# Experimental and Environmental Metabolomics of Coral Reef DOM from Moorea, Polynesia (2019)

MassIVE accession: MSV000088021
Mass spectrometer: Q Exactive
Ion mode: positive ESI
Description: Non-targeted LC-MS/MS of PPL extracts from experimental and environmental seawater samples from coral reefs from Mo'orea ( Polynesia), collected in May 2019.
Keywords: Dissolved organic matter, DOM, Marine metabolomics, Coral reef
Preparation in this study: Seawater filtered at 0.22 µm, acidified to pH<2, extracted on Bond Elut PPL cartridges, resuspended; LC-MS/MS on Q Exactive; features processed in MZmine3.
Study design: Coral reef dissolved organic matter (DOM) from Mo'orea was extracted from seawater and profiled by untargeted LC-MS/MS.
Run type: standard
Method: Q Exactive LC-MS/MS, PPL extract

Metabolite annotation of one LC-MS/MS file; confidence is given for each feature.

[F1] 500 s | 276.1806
93.0699, 0.02
95.0855, 0.05 <C7H11+ (C6H15NO5 lost)>
107.0855, 0.05 <C8H11+ (C5H15NO5 lost)>
111.0440, 0.03
121.1011, 0.10 <C9H13+ (C4H13NO5 lost)>
131.0855, 0.06 <C10H11+ (C3H15NO5 lost)>
133.1011, 0.03
139.1117, 0.08 <C9H15O+ (C4H11NO4 lost)>
149.0961, 0.19 <C10H13O+ (C3H13NO4 lost)>
167.1066, 1.00 <C10H15O2+ (C3H11NO3 lost)>
177.0909, 0.10 <C11H13O2+ (C2H13NO3 lost)>
181.1222, 0.06 <C11H17O2+ (C2H9NO3 lost)>
195.1015, 0.40 <C11H15O3+ (C2H11NO2 lost)>
199.1327, 0.02
209.1172, 0.03
213.1120, 0.46 <C11H17O4+ (C2H9NO lost)>
227.1277, 0.44 <C12H19O4+ (CH7NO lost)>
Call: Ion formula C13H26NO5+; adduct and structure open. Confidence 1.00.

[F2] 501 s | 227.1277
81.0701, 0.12 <C6H9+ (C6H10O4 lost)>
93.0699, 0.20 <C7H9+ (C5H10O4 lost)>
95.0856, 0.18 <C7H11+ (C5H8O4 lost)>
100.1121, 0.17
107.0855, 0.27 <C8H11+ (C4H8O4 lost)>
109.1012, 0.12 <C8H13+ (C4H6O4 lost)>
121.1012, 0.28 <C9H13+ (C3H6O4 lost)>
135.0804, 0.13 <C9H11O+ (C3H8O3 lost)>
135.1168, 0.11 <C10H15+ (C2H4O4 lost)>
139.1118, 0.23 <C9H15O+ (C3H4O3 lost)>
149.0962, 0.27 <C10H13O+ (C2H6O3 lost)>
149.1326, 0.22 <C11H17+ (CH2O4 lost)>
167.1068, 1.00 <C10H15O2+ (C2H4O2 lost)>
167.1431, 0.12
177.0912, 0.12 <C11H13O2+ (CH6O2 lost)>
195.1017, 0.18 <C11H15O3+ (CH4O lost)>
209.1514, 0.17
213.1122, 0.12 <C11H17O4+ (CH2 lost)>
Call: Ion C12H19O4+, likely [M+H]+ of C12H18O4; structure open. Confidence 0.92.

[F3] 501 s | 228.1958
81.0701, 0.42 <C6H9+ (C7H17NO2 lost)>
83.0857, 0.37 <C6H11+ (C7H15NO2 lost)>
93.0700, 0.13 <C7H9+ (C6H17NO2 lost)>
95.0856, 1.00 <C7H11+ (C6H15NO2 lost)>
97.0649, 0.09 <C6H9O+ (C7H17NO lost)>
97.1012, 0.27 <C7H13+ (C6H13NO2 lost)>
109.1012, 0.64 <C8H13+ (C5H13NO2 lost)>
111.0805, 0.12 <C7H11O+ (C6H15NO lost)>
119.0856, 0.21 <C9H11+ (C4H15NO2 lost)>
133.1012, 0.25 <C10H13+ (C3H13NO2 lost)>
137.0961, 0.10
147.1169, 0.14 <C11H15+ (C2H11NO2 lost)>
149.1326, 0.09 <C11H17+ (C2H9NO2 lost)>
151.1482, 0.11 <C11H19+ (C2H7NO2 lost)>
175.1482, 0.71 <C13H19+ (2 H2O + NH3 lost)>
193.1588, 0.28 <C13H21O+ (H2O + NH3 lost)>
211.1694, 0.09 <C13H23O2+ (NH3 lost)>
228.1963, 0.12 <C13H26NO2+ precursor>
Call: Ion formula C13H26NO2+; adduct and structure open. Confidence 1.00.

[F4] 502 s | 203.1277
79.0544, 0.03
83.0856, 1.00 <C6H11+ (C4H8O4 lost)>
93.0699, 0.07 <C7H9+ (C3H10O4 lost)>
95.0856, 0.04 <C7H11+ (C3H8O4 lost)>
97.0648, 0.03
111.0804, 0.86 <C7H11O+ (C3H8O3 lost)>
121.0648, 0.05 <C8H9O+ (C2H10O3 lost)>
125.0961, 0.06 <C8H13O+ (C2H6O3 lost)>
129.0910, 0.08 <C7H13O2+ (C3H6O2 lost)>
139.0753, 0.45 <C8H11O2+ (C2H8O2 lost)>
143.1067, 0.19 <C8H15O2+ (C2H4O2 lost)>
157.0860, 0.43 <C8H13O3+ (C2H6O lost)>
171.1015, 0.10 <C9H15O3+ (CH4O lost)>
189.1121, 0.68 <C9H17O4+ (CH2 lost)>
Call: Ion C10H19O4+, likely [M+H]+ of C10H18O4; structure open. Confidence 0.99.
Candidates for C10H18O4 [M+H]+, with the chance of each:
  8-ethoxy-8-oxooctanoic acid, CCOC(=O)CCCCCCC(=O)O, p=18%
  Dimethyl suberate, COC(=O)CCCCCCC(=O)OC, p=13%
  Sebacic acid, O=C(O)CCCCCCCCC(=O)O, p=9%
  COC(=O)CCCCCCCC(=O)O, p=8%
  none of these, p=52%

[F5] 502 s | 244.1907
81.0699, 0.09 <C6H9+ (C7H17NO3 lost)>
83.0855, 0.10 <C6H11+ (C7H15NO3 lost)>
93.0697, 0.10 <C7H9+ (C6H17NO3 lost)>
95.0853, 0.05 <C7H11+ (C6H15NO3 lost)>
97.0646, 0.05 <C6H9O+ (C7H17NO2 lost)>
107.0853, 0.08 <C8H11+ (C5H15NO3 lost)>
109.1010, 0.04
111.0802, 0.05 <C7H11O+ (C6H15NO2 lost)>
121.1009, 0.06 <C9H13+ (C4H13NO3 lost)>
135.1165, 0.03
149.1323, 0.37 <C11H17+ (C2H9NO3 lost)>
159.1166, 0.07 <C12H15+ (CH11NO3 lost)>
166.1588, 0.28 <C11H20N+ (C2H6O3 lost)>
167.1428, 0.17 <C11H19O+ (C2H7NO2 lost)>
177.1271, 0.05 <C12H17O+ (CH9NO2 lost)>
184.1693, 0.06 <C11H22NO+ (C2H4O2 lost)>
194.1536, 0.19 <C12H20NO+ (CH6O2 lost)>
212.1642, 1.00 <C12H22NO2+ (CH4O lost)>
Call: Ion C13H26NO3+, likely [M+H]+ of C13H25NO3; structure open. Confidence 1.00.

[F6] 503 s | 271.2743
95.0855, 0.05 <C7H11+ (C9H24N2O lost)>
105.0699, 0.04 <C8H9+ (C8H26N2O lost)>
109.0649, 0.05 <C7H9O+ (C9H26N2 lost)>
109.1013, 0.05 <C8H13+ (C8H22N2O lost)>
119.0855, 0.08 <C9H11+ (C7H24N2O lost)>
129.0547, 0.05
133.1012, 0.08 <C10H13+ (C6H22N2O lost)>
147.1170, 0.04 <C11H15+ (C5H20N2O lost)>
151.1118, 0.05
161.0962, 0.09
179.1068, 0.10
193.1223, 0.08
207.1018, 0.08
221.1173, 0.07
239.1281, 0.06
240.2323, 1.00 <C15H30NO+ (CH5N lost)>
254.2479, 0.14 <C16H32NO+ (NH3 lost)>
271.2744, 0.30 <C16H35N2O+ precursor>
Call: Ion C16H35N2O+, likely [M+H]+ of C16H34N2O; structure open. Confidence 0.99.

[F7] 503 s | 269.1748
107.0855, 0.06 <C8H11+ (C7H14O4 lost)>
121.0648, 0.05 <C8H9O+ (C7H16O3 lost)>
121.1012, 0.05 <C9H13+ (C6H12O4 lost)>
131.0855, 0.04 <C10H11+ (C5H14O4 lost)>
135.0804, 0.05 <C9H11O+ (C6H14O3 lost)>
149.0962, 0.05 <C10H13O+ (C5H12O3 lost)>
149.1325, 0.05 <C11H17+ (C4H8O4 lost)>
163.1482, 0.04 <C12H19+ (C3H6O4 lost)>
165.1274, 0.14 <C11H17O+ (C4H8O3 lost)>
173.1326, 0.05 <C13H17+ (C2H8O4 lost)>
177.0911, 0.06
191.1068, 0.04 <C12H15O2+ (C3H10O2 lost)>
191.1431, 0.14 <C13H19O+ (C2H6O3 lost)>
195.1015, 0.09 <C11H15O3+ (C4H10O lost)>
209.1186, 0.04
209.1536, 1.00 <C13H21O2+ (C2H4O2 lost)>
251.1642, 0.44 <C15H23O3+ (H2O lost)>
269.1756, 0.05 <C15H25O4+ precursor>
Call: Ion C15H25O4+, likely [M+H]+ of C15H24O4; structure open. Confidence 0.93.

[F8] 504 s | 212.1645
81.0701, 0.28 <C6H9+ (C6H13NO2 lost)>
83.0857, 0.35 <C6H11+ (C6H11NO2 lost)>
93.0700, 0.29 <C7H9+ (C5H13NO2 lost)>
95.0856, 0.14 <C7H11+ (C5H11NO2 lost)>
97.0648, 0.13 <C6H9O+ (C6H13NO lost)>
100.0757, 0.09 <C5H10NO+ (C7H12O lost)>
107.0856, 0.24 <C8H11+ (C4H11NO2 lost)>
109.1013, 0.10 <C8H13+ (C4H9NO2 lost)>
111.0804, 0.13 <C7H11O+ (C5H11NO lost)>
121.1012, 0.18 <C9H13+ (C3H9NO2 lost)>
149.1326, 0.69 <C11H17+ (CH5NO2 lost)>
159.1169, 0.12 <C12H15+ (2 H2O + NH3 lost)>
166.1591, 0.96 <C11H20N+ (CH2O2 lost)>
167.1431, 0.23 <C11H19O+ (CH3NO lost)>
180.1010, 0.09
184.1696, 0.14 <C11H22NO+ (CO lost)>
194.1536, 0.18 <C12H20NO+ (H2O lost)>
212.1646, 1.00 <C12H22NO2+ precursor>
Call: Ion formula C12H22NO2+; adduct and structure open. Confidence 1.00.

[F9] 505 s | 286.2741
101.0598, 0.88 <C5H9O2+ (C12H27N lost)>
131.0856, 0.02
159.0806, 0.03
167.1067, 0.02
177.0911, 0.04
186.2216, 0.04 <C12H28N+ (C5H8O2 lost)>
187.0755, 0.02
191.1068, 0.02
195.1016, 0.03
209.1170, 0.02
212.0838, 0.04
223.1692, 0.02
237.1123, 0.06
240.2321, 0.03
241.2357, 0.19
251.1644, 0.07
269.1384, 0.02
286.2734, 1.00 <C17H36NO2+ precursor>
Call: Ion formula C17H36NO2+; adduct and structure open. Confidence 0.94.

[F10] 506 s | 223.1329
83.0857, 0.40 <C6H11+ (C7H8O3 lost)>
95.0855, 0.16 <C7H11+ (C6H8O3 lost)>
97.0285, 0.33 <C5H5O2+ (C8H14O lost)>
107.0856, 1.00 <C8H11+ (C5H8O3 lost)>
119.0856, 0.19 <C9H11+ (C4H8O3 lost)>
121.1012, 0.25 <C9H13+ (C4H6O3 lost)>
125.0962, 0.51 <C8H13O+ (C5H6O2 lost)>
135.1168, 0.21 <C10H15+ (C3H4O3 lost)>
145.1012, 0.17 <C11H13+ (C2H6O3 lost)>
147.0805, 0.12 <C10H11O+ (C3H8O2 lost)>
149.0235, 0.27
159.1170, 0.19 <C12H15+ (CH2O2 + H2O lost)>
163.1119, 0.45 <C11H15O+ (C2H4O2 lost)>
165.0911, 0.17 <C10H13O2+ (C3H6O lost)>
181.1223, 0.43 <C11H17O2+ (C2H2O lost)>
191.1067, 0.12 <C12H15O2+ (CH4O lost)>
205.1225, 0.20 <C13H17O2+ (H2O lost)>
223.1327, 0.28 <C13H19O3+ precursor>
Call: Ion formula C13H19O3+; adduct and structure open. Confidence 1.00.

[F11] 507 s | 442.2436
107.0856, 0.53 <C8H11+>
119.0857, 0.53 <C9H11+>
123.0806, 0.53 <C8H11O+>
273.1124, 0.53
287.1277, 0.53
297.1487, 0.54 <C19H21O3+ (C3H15NO5 lost)>
315.1226, 0.59
315.1593, 0.74 <C19H23O4+ (C3H13NO4 lost)>
329.1749, 0.65 <C20H25O4+ (C2H11NO4 lost)>
333.1331, 0.64
343.1543, 0.78 <C20H23O5+ (C2H13NO3 lost)>
347.1485, 0.55 <C19H23O6+ (C3H13NO2 lost)>
347.1859, 0.71 <C20H27O5+ (C2H9NO3 lost)>
375.1810, 1.00 <C21H27O6+ (CH9NO2 lost)>
389.0923, 0.68
393.1533, 0.74
393.1922, 0.68
407.2130, 0.55
Call: Ion C22H36NO8+, likely [M+NH4]+ of C22H32O8; structure open. Confidence 0.97.

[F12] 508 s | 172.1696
116.1069, 0.23 <C6H14NO+ (C4H8 lost)>
130.1590, 0.24 <C8H20N+ (C2H2O lost)>
172.1694, 1.00 <C10H22NO+ precursor>
Call: Ion C10H22NO+, likely [M+H]+ of C10H21NO; structure open. Likely class: Carboxylic acids and derivatives. Confidence 0.99.
Candidates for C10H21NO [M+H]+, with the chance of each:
  N,N-Dibutylacetamide, CCCCN(CCCC)C(C)=O, p=39%
  none of these, p=61%

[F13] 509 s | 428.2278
99.0441, 0.49 <C5H7O2+>
227.1076, 0.57 <C15H15O2+>
241.1229, 0.55
255.1381, 0.76
259.1333, 0.40
273.1486, 0.50
283.1333, 0.96 <C18H19O3+ (C3H15NO5 lost)>
287.1644, 0.44 <C18H23O3+ (C3H11NO5 lost)>
301.1437, 0.80 <C18H21O4+ (C3H13NO4 lost)>
315.1593, 1.00 <C19H23O4+ (C2H11NO4 lost)>
319.1543, 0.46 <C18H23O5+ (C3H11NO3 lost)>
329.1383, 0.62 <C19H21O5+ (C2H13NO3 lost)>
333.1700, 0.70 <C19H25O5+ (C2H9NO3 lost)>
343.1540, 0.51 <C20H23O5+ (CH11NO3 lost)>
347.1860, 0.40 <C20H27O5+ (CH7NO3 lost)>
361.1644, 1.00 <C20H25O6+ (CH9NO2 lost)>
379.1776, 0.85
393.1911, 0.99 <C21H29O7+ (H2O + NH3 lost)>
Call: Ion C21H34NO8+, likely [M+NH4]+ of C21H30O8; structure open. Confidence 0.98.

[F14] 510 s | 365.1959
93.0699, 0.73 <C7H9+>
107.0856, 0.87 <C8H11+>
109.0649, 0.80 <C7H9O+>
119.0855, 0.83 <C9H11+>
133.1012, 0.90 <C10H13+>
135.0804, 0.77 <C9H11O+>
145.1013, 0.71 <C11H13+>
157.1011, 0.71 <C12H13+>
159.1170, 0.72 <C12H15+>
171.1169, 0.76 <C13H15+ (C7H14O6 lost)>
199.1119, 0.73 <C14H15O+ (C6H14O5 lost)>
227.1071, 0.82
255.1378, 0.70 <C17H19O2+ (C3H10O4 lost)>
287.1645, 1.00 <C18H23O3+ (C2H6O3 lost)>
315.1591, 0.90 <C19H23O4+ (CH6O2 lost)>
333.1699, 0.80 <C19H25O5+ (CH4O lost)>
347.1860, 0.86 <C20H27O5+ (H2O lost)>
365.1957, 0.79 <C20H29O6+ precursor>
Call: Ion C20H29O6+, likely [M+H]+ of C20H28O6; structure open. Confidence 0.85.

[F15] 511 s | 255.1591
95.0492, 0.36 <C6H7O+ (C8H16O3 lost)>
107.0856, 0.34 <C8H11+ (C6H12O4 lost)>
109.0285, 0.51 <C6H5O2+ (C8H18O2 lost)>
121.1012, 0.29 <C9H13+ (C5H10O4 lost)>
123.0804, 0.23 <C8H11O+ (C6H12O3 lost)>
135.0805, 0.35 <C9H11O+ (C5H12O3 lost)>
135.1168, 0.28 <C10H15+ (C4H8O4 lost)>
145.1013, 0.34 <C11H13+ (C3H10O4 lost)>
159.1169, 0.36 <C12H15+ (C2H8O4 lost)>
163.0755, 0.24
163.1118, 1.00 <C11H15O+ (C3H8O3 lost)>
167.1431, 0.24 <C11H19O+ (C3H4O3 lost)>
177.1275, 0.57 <C12H17O+ (C2H6O3 lost)>
191.1067, 0.64 <C12H15O2+ (C2H8O2 lost)>
195.1016, 0.27 <C11H15O3+ (C3H8O lost)>
195.1380, 0.39 <C12H19O2+ (C2H4O2 lost)>
205.1226, 0.25 <C13H17O2+ (CH6O2 lost)>
223.1331, 0.77 <C13H19O3+ (CH4O lost)>
Call: Ion C14H23O4+, likely [M+H]+ of C14H22O4; structure open. Confidence 0.96.

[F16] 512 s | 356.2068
95.0856, 0.10 <C7H11+>
101.0597, 1.00 <C5H9O2+>
140.1069, 0.14
163.0390, 0.10 <C9H7O3+ (C9H23NO3 lost)>
172.1333, 0.28 <C9H18NO2+ (C9H12O4 lost)>
187.1118, 0.10 <C13H15O+ (C5H15NO5 lost)>
221.0445, 0.22
229.1225, 0.19 <C15H17O2+ (C3H13NO4 lost)>
243.1380, 0.09 <C16H19O2+ (C2H11NO4 lost)>
247.1329, 0.12 <C15H19O3+ (C3H11NO3 lost)>
261.1488, 0.21 <C16H21O3+ (C2H9NO3 lost)>
265.1436, 0.13 <C15H21O4+ (C3H9NO2 lost)>
279.1595, 0.15 <C16H23O4+ (C2H7NO2 lost)>
289.1438, 0.17 <C17H21O4+ (CH9NO2 lost)>
307.1543, 0.26 <C17H23O5+ (CH7NO lost)>
321.1700, 0.23 <C18H25O5+ (H2O + NH3 lost)>
325.1647, 0.14 <C17H25O6+ (CH5N lost)>
339.1809, 0.23 <C18H27O6+ (NH3 lost)>
Call: Ion formula C18H30NO6+; adduct and structure open. Confidence 1.00.

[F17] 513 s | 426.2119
107.0856, 0.46 <C8H11+>
257.1174, 0.45
271.1331, 0.56
285.1489, 0.45 <C18H21O3+ (C3H11NO5 lost)>
299.1279, 0.62 <C18H19O4+ (C3H13NO4 lost)>
303.1594, 0.48 <C18H23O4+ (C3H9NO4 lost)>
313.1438, 0.44 <C19H21O4+ (C2H11NO4 lost)>
317.1385, 0.57 <C18H21O5+ (C3H11NO3 lost)>
331.1541, 0.78 <C19H23O5+ (C2H9NO3 lost)>
345.1332, 0.44 <C19H21O6+ (C2H11NO2 lost)>
345.1702, 0.50 <C20H25O5+ (CH7NO3 lost)>
349.1648, 0.47 <C19H25O6+ (C2H7NO2 lost)>
359.1487, 0.68 <C20H23O6+ (CH9NO2 lost)>
359.1865, 0.51
377.1593, 1.00 <C20H25O7+ (CH7NO lost)>
391.1747, 0.70 <C21H27O7+ (H2O + NH3 lost)>
391.2133, 0.44
409.1818, 0.51
Call: Ion C21H32NO8+, likely [M+NH4]+ of C21H28O8; structure open. Confidence 0.97.

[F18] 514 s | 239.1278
95.0491, 0.05 <C6H7O+ (C7H12O3 lost)>
105.0336, 0.44 <C7H5O+ (C6H14O3 lost)>
107.0856, 0.05 <C8H11+ (C5H8O4 lost)>
119.0856, 0.11 <C9H11+ (C4H8O4 lost)>
121.1013, 0.06 <C9H13+ (C4H6O4 lost)>
123.0805, 0.05 <C8H11O+ (C5H8O3 lost)>
133.1013, 0.09 <C10H13+ (C3H6O4 lost)>
137.0961, 0.07 <C9H13O+ (C4H6O3 lost)>
147.0806, 0.06 <C10H11O+ (C3H8O3 lost)>
149.0599, 1.00 <C9H9O2+ (C4H10O2 lost)>
161.0963, 0.11 <C11H13O+ (C2H6O3 lost)>
161.1326, 0.06 <C12H17+ (CH2O4 lost)>
163.0755, 0.13 <C10H11O2+ (C3H8O2 lost)>
165.0911, 0.10 <C10H13O2+ (C3H6O2 lost)>
179.1068, 0.20 <C11H15O2+ (C2H4O2 lost)>
189.0911, 0.06 <C12H13O2+ (CH6O2 lost)>
207.1018, 0.11 <C12H15O3+ (CH4O lost)>
221.1532, 0.06
Call: Ion C13H19O4+, likely [M+H]+ of C13H18O4; structure open. Likely class: Benzene and substituted derivatives. Confidence 0.95.

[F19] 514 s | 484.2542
93.0700, 0.78 <C7H9+>
95.0492, 0.99 <C6H7O+>
95.0856, 0.91 <C7H11+>
105.0701, 0.79 <C8H9+>
107.0856, 1.00 <C8H11+>
109.0648, 0.89 <C7H9O+>
119.0856, 0.90 <C9H11+>
123.0805, 0.81 <C8H11O+>
161.0960, 0.80 <C11H13O+>
297.1499, 0.82
339.1606, 0.82
357.1704, 0.89 <C21H25O5+ (C3H13NO4 lost)>
371.1864, 0.83 <C22H27O5+ (C2H11NO4 lost)>
375.1833, 0.79
385.1663, 0.78
389.1541, 0.83
417.1940, 0.99
435.2125, 0.85
Call: Ion C24H38NO9+, likely [M+NH4]+ of C24H34O9; structure open. Confidence 0.96.

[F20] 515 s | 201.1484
81.0700, 0.40 <C6H9+ (C5H12O3 lost)>
83.0856, 0.17 <C6H11+ (C5H10O3 lost)>
85.0649, 0.02
91.0542, 0.05 <C7H7+ (C4H14O3 lost)>
93.0699, 0.14 <C7H9+ (C4H12O3 lost)>
95.0855, 0.03
97.1012, 0.04
105.0699, 0.05 <C8H9+ (C3H12O3 lost)>
107.0855, 0.04 <C8H11+ (C3H10O3 lost)>
109.1012, 0.07 <C8H13+ (C3H8O3 lost)>
111.0804, 0.06 <C7H11O+ (C4H10O2 lost)>
123.1168, 1.00 <C9H15+ (C2H6O3 lost)>
133.1012, 0.37 <C10H13+ (CH8O3 lost)>
141.1273, 0.05 <C9H17O+ (C2H4O2 lost)>
151.1118, 0.10 <C10H15O+ (CH6O2 lost)>
169.1223, 0.10 <C10H17O2+ (CH4O lost)>
187.1329, 0.33 <C10H19O3+ (CH2 lost)>
Call: Ion formula C11H21O3+; adduct and structure open. Confidence 1.00.

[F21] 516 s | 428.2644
83.0492, 0.25 <C5H7O+>
93.0699, 0.08 <C7H9+>
95.0491, 0.27 <C6H7O+>
95.0855, 0.15 <C7H11+>
107.0855, 0.11 <C8H11+>
109.0647, 0.23 <C7H9O+>
123.0803, 0.12 <C8H11O+>
125.0596, 0.13 <C7H9O2+>
137.0961, 0.11 <C9H13O+>
139.1116, 0.12 <C9H15O+>
140.1069, 0.11 <C8H14NO+>
157.0861, 0.17 <C8H13O3+>
165.0910, 1.00 <C10H13O2+>
189.0909, 0.09 <C12H13O2+>
197.1171, 0.50 <C11H17O3+>
214.1437, 0.11 <C11H20NO3+>
285.1848, 0.09 <C19H25O2+ (C3H13NO5 lost)>
317.2110, 0.08 <C20H29O3+ (C2H9NO4 lost)>
Call: Ion formula C22H38NO7+; adduct and structure open. Confidence 1.00.

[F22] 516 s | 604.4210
81.0701, 0.09 <C6H9+>
91.0543, 0.09 <C7H7+>
93.0699, 0.14 <C7H9+>
95.0492, 0.08 <C6H7O+>
95.0856, 0.08 <C7H11+>
96.0445, 0.20 <C5H6NO+>
105.0699, 0.14 <C8H9+>
107.0856, 0.11 <C8H11+>
119.0857, 0.12 <C9H11+>
128.0706, 0.38 <C6H10NO2+>
131.0855, 0.09 <C10H11+>
133.1011, 0.09 <C10H13+>
143.0857, 0.08 <C11H11+>
145.1013, 0.09 <C11H13+>
171.1167, 0.08 <C13H15+>
554.3853, 0.09 <C34H52NO5+ (CH6O2 lost)>
572.3950, 1.00 <C34H54NO6+ (CH4O lost)>
604.4224, 0.91 <C35H58NO7+ precursor>
Call: Ion formula C35H58NO7+; adduct and structure open. Confidence 0.99.

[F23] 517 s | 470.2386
95.0491, 0.16 <C6H7O+>
107.0856, 0.18 <C8H11+>
109.0649, 0.22 <C7H9O+>
123.0805, 0.20 <C8H11O+>
133.1012, 0.16 <C10H13+>
135.0805, 0.17 <C9H11O+>
145.0861, 1.00 <C7H13O3+>
145.1011, 0.16 <C11H13+>
149.0962, 0.15 <C10H13O+>
177.0912, 0.16 <C11H13O2+>
315.1594, 0.16
325.1438, 0.18 <C20H21O4+ (C3H15NO5 lost)>
343.1543, 0.23 <C20H23O5+ (C3H13NO4 lost)>
357.1700, 0.16 <C21H25O5+ (C2H11NO4 lost)>
375.1811, 0.23 <C21H27O6+ (C2H9NO3 lost)>
403.1720, 0.22
421.1876, 0.26
435.1963, 0.21
Call: Ion C23H36NO9+, likely [M+NH4]+ of C23H32O9; structure open. Confidence 0.98.

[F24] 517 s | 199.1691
79.0544, 0.13 <C6H7+ (C6H16O2 lost)>
81.0701, 0.83 <C6H9+ (C6H14O2 lost)>
83.0857, 0.12 <C6H11+ (C6H12O2 lost)>
85.0649, 0.12 <C5H9O+ (C7H14O lost)>
91.0542, 0.07 <C7H7+ (C5H16O2 lost)>
93.0699, 0.40 <C7H9+ (C5H14O2 lost)>
95.0855, 0.31 <C7H11+ (C5H12O2 lost)>
97.1012, 0.06 <C7H13+ (C5H10O2 lost)>
99.0805, 0.09 <C6H11O+ (C6H12O lost)>
107.0855, 0.84 <C8H11+ (C4H12O2 lost)>
109.1012, 0.09 <C8H13+ (C4H10O2 lost)>
121.1012, 0.68 <C9H13+ (C3H10O2 lost)>
123.1168, 0.57 <C9H15+ (C3H8O2 lost)>
125.0961, 0.08 <C8H13O+ (C4H10O lost)>
135.1168, 0.19 <C10H15+ (C2H8O2 lost)>
139.1117, 0.08 <C9H15O+ (C3H8O lost)>
163.1482, 1.00 <C12H19+ (2 H2O lost)>
199.1690, 0.10 <C12H23O2+ precursor>
Call: Ion formula C12H23O2+; adduct and structure open. Confidence 1.00.

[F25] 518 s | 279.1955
107.0856, 0.15 <C8H11+ (C9H16O3 lost)>
135.0805, 0.15 <C9H11O+ (C8H16O2 lost)>
145.1013, 0.29 <C11H13+ (C6H14O3 lost)>
149.0963, 0.50 <C10H13O+ (C7H14O2 lost)>
159.1170, 0.23 <C12H15+ (C5H12O3 lost)>
163.1119, 0.25 <C11H15O+ (C6H12O2 lost)>
187.1119, 0.16
187.1481, 0.15 <C14H19+ (C3H8O3 lost)>
191.1067, 0.20 <C12H15O2+ (C5H12O lost)>
201.1275, 0.14 <C14H17O+ (C3H10O2 lost)>
205.1588, 0.32 <C14H21O+ (C3H6O2 lost)>
219.1384, 0.18 <C14H19O2+ (C3H8O lost)>
219.1740, 0.15 <C15H23O+ (C2H4O2 lost)>
223.1330, 0.15 <C13H19O3+ (C4H8 lost)>
247.0968, 0.27
247.1333, 0.21
247.1696, 0.44 <C16H23O2+ (CH4O lost)>
279.1959, 1.00 <C17H27O3+ precursor>
Call: Ion formula C17H27O3+; adduct and structure open. Confidence 1.00.

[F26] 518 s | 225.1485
100.1122, 0.04
105.0700, 0.05 <C8H9+ (C5H12O3 lost)>
107.0856, 0.05 <C8H11+ (C5H10O3 lost)>
109.0649, 0.05 <C7H9O+ (C6H12O2 lost)>
109.1013, 0.05 <C8H13+ (C5H8O3 lost)>
119.0856, 0.05 <C9H11+ (C4H10O3 lost)>
123.0805, 0.05 <C8H11O+ (C5H10O2 lost)>
133.1012, 0.05 <C10H13+ (C3H8O3 lost)>
137.0962, 0.05 <C9H13O+ (C4H8O2 lost)>
147.1170, 0.12 <C11H15+ (C2H6O3 lost)>
149.0963, 0.05 <C10H13O+ (C3H8O2 lost)>
151.0755, 0.05 <C9H11O2+ (C4H10O lost)>
165.0912, 0.14 <C10H13O2+ (C3H8O lost)>
165.1276, 0.11 <C11H17O+ (C2H4O2 lost)>
193.0862, 0.06
193.1225, 0.16 <C12H17O2+ (CH4O lost)>
207.1381, 0.05 <C13H19O2+ (H2O lost)>
225.1487, 1.00 <C13H21O3+ precursor>
Call: Ion C13H21O3+, likely [M+H]+ of C13H20O3; structure open. Confidence 0.97.

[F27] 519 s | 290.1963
81.0701, 0.07 <C6H9+>
85.0649, 0.14 <C5H9O+>
111.0441, 0.30 <C6H7O2+ (C8H21NO3 lost)>
121.1012, 0.18 <C9H13+ (C5H15NO5 lost)>
125.0598, 0.33 <C7H9O2+ (C7H19NO3 lost)>
127.0754, 0.09 <C7H11O2+ (C7H17NO3 lost)>
135.1169, 0.22 <C10H15+ (C4H13NO5 lost)>
145.0860, 0.11 <C7H13O3+ (C7H15NO2 lost)>
145.1012, 0.16 <C11H13+ (C3H15NO5 lost)>
163.1118, 1.00 <C11H15O+ (C3H13NO4 lost)>
165.1275, 0.07 <C11H17O+ (C3H11NO4 lost)>
181.1224, 0.36 <C11H17O2+ (C3H11NO3 lost)>
191.1067, 0.22 <C12H15O2+ (C2H13NO3 lost)>
195.1381, 0.53 <C12H19O2+ (C2H9NO3 lost)>
209.1173, 0.87 <C12H17O3+ (C2H11NO2 lost)>
223.1331, 0.09 <C13H19O3+ (CH9NO2 lost)>
241.1436, 0.68 <C13H21O4+ (CH7NO lost)>
273.1701, 0.06 <C14H25O5+ (NH3 lost)>
Call: Ion formula C14H28NO5+; adduct and structure open. Confidence 1.00.

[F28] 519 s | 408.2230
87.0442, 0.09 <C4H7O2+>
97.1013, 0.19 <C7H13+>
107.0857, 0.15 <C8H11+>
111.0442, 0.07 <C6H7O2+>
115.0391, 0.70 <C5H7O3+>
125.0962, 0.37 <C8H13O+>
135.0805, 0.13 <C9H11O+>
137.0598, 0.07 <C8H9O2+>
153.0911, 0.09 <C9H13O2+>
155.0704, 0.08 <C8H11O3+>
187.0967, 0.31 <C9H15O4+>
189.0760, 0.17 <C8H13O5+>
189.1122, 0.09 <C9H17O4+>
203.1276, 0.24 <C10H19O4+>
227.1266, 0.11
259.1542, 0.32 <C13H23O5+ (C5H11NO4 lost)>
373.1868, 1.00 <C18H29O8+ (H2O + NH3 lost)>
391.1702, 0.07
Call: Ion C18H34NO9+, likely [M+NH4]+ of C18H30O9; structure open. Confidence 1.00.

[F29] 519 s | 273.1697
81.0701, 0.13 <C6H9+ (C8H16O5 lost)>
85.0650, 0.14 <C5H9O+ (C9H16O4 lost)>
93.0699, 0.13 <C7H9+ (C7H16O5 lost)>
95.0855, 0.12 <C7H11+ (C7H14O5 lost)>
107.0856, 0.14 <C8H11+ (C6H14O5 lost)>
111.0441, 0.28 <C6H7O2+ (C8H18O3 lost)>
121.1012, 0.33 <C9H13+ (C5H12O5 lost)>
123.0805, 0.18 <C8H11O+ (C6H14O4 lost)>
125.0598, 0.25 <C7H9O2+ (C7H16O3 lost)>
135.1169, 0.30 <C10H15+ (C4H10O5 lost)>
145.1014, 0.22 <C11H13+ (C3H12O5 lost)>
163.1119, 0.89 <C11H15O+ (C3H10O4 lost)>
165.1276, 0.11 <C11H17O+ (C3H8O4 lost)>
181.1224, 1.00 <C11H17O2+ (C3H8O3 lost)>
191.1069, 0.22 <C12H15O2+ (C2H10O3 lost)>
195.1381, 0.23 <C12H19O2+ (C2H6O3 lost)>
209.1173, 0.74 <C12H17O3+ (C2H8O2 lost)>
241.1431, 0.12 <C13H21O4+ (CH4O lost)>
Call: Ion C14H25O5+, likely [M+H]+ of C14H24O5; structure open. Confidence 0.97.
